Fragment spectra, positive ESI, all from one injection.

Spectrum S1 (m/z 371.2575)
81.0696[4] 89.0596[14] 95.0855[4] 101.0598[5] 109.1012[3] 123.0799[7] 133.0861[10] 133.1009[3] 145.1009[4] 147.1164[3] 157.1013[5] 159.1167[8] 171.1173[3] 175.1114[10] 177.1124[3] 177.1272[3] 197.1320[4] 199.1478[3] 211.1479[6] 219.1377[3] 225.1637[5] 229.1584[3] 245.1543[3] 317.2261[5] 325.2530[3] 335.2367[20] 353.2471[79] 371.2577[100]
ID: Likely formula C24H38O5 ([M+H-2H2O]+, ion C24H35O3+). Likely class: Steroids and steroid derivatives. Elutes at 765 s.
Assigned peaks: 81.0696 = C6H9+; 95.0855 = C7H11+; 101.0598 = C5H9O2+; 123.0799 = C8H11O+; 145.1009 = C11H13+; 147.1164 = C11H15+; 157.1013 = C12H13+; 159.1167 = C12H15+; 175.1114 = C12H15O+; 197.1320 = C15H17+; 199.1478 = C15H19+; 211.1479 = C16H19+; 225.1637 = C17H21+; 317.2261 = C24H29+; 325.2530 = C23H33O+; 335.2367 = C24H31O+; 353.2471 = C24H33O2+; 371.2577 = precursor
Chance of each structure for C24H38O5 [M+H-2H2O]+: CC(CCC(=O)O)C1CCC2C3C(=CC(O)C12C)C1(C)CCC(O)CC1CC3O (12%); CC(CCC(=O)O)C1CCC2C3C(=O)C(O)C4CC(O)CCC4(C)C3CCC12C (10%); CC(CCC(=O)O)C1CCC2C3C(O)C=C4CC(O)CCC4(C)C3C(O)CC12C (3%); not listed (75%)

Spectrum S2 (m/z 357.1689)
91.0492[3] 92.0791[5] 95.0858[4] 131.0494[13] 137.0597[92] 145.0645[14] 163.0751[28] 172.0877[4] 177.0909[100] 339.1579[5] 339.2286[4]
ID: The ion is C21H25O5+. Likely class: Diarylheptanoids. Elutes at 763 s.
Assigned peaks: 95.0858 = C7H11+; 131.0494 = C9H7O+; 137.0597 = C8H9O2+; 145.0645 = C10H9O+; 163.0751 = C10H11O2+; 177.0909 = C11H13O2+; 339.1579 = C21H23O4+

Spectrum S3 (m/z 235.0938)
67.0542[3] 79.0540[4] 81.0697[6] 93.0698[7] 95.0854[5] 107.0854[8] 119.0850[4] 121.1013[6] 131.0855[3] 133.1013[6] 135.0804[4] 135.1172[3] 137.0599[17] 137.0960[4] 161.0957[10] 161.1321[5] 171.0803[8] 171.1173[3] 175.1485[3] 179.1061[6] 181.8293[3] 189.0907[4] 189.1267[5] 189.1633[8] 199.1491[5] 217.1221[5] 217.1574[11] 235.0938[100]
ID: The ion is C11H16NaO4+. This ion alone may not settle the call. Elutes at 764 s.
Assigned peaks: 67.0542 = C5H7+; 79.0540 = C6H7+; 81.0697 = C6H9+; 93.0698 = C7H9+; 95.0854 = C7H11+; 107.0854 = C8H11+; 119.0850 = C9H11+; 121.1013 = C9H13+; 131.0855 = C10H11+; 133.1013 = C10H13+; 135.0804 = C9H11O+; 137.0599 = C8H9O2+; 137.0960 = C9H13O+; 161.0957 = C11H13O+; 235.0938 = precursor

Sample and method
Organism: Homo sapiens
Method: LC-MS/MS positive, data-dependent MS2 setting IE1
Material: stool
Treatment: vegan diet
Extract: wet
Dataset: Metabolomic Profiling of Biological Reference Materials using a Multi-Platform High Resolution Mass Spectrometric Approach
Keywords: Metabolomics, Biofluid
MassIVE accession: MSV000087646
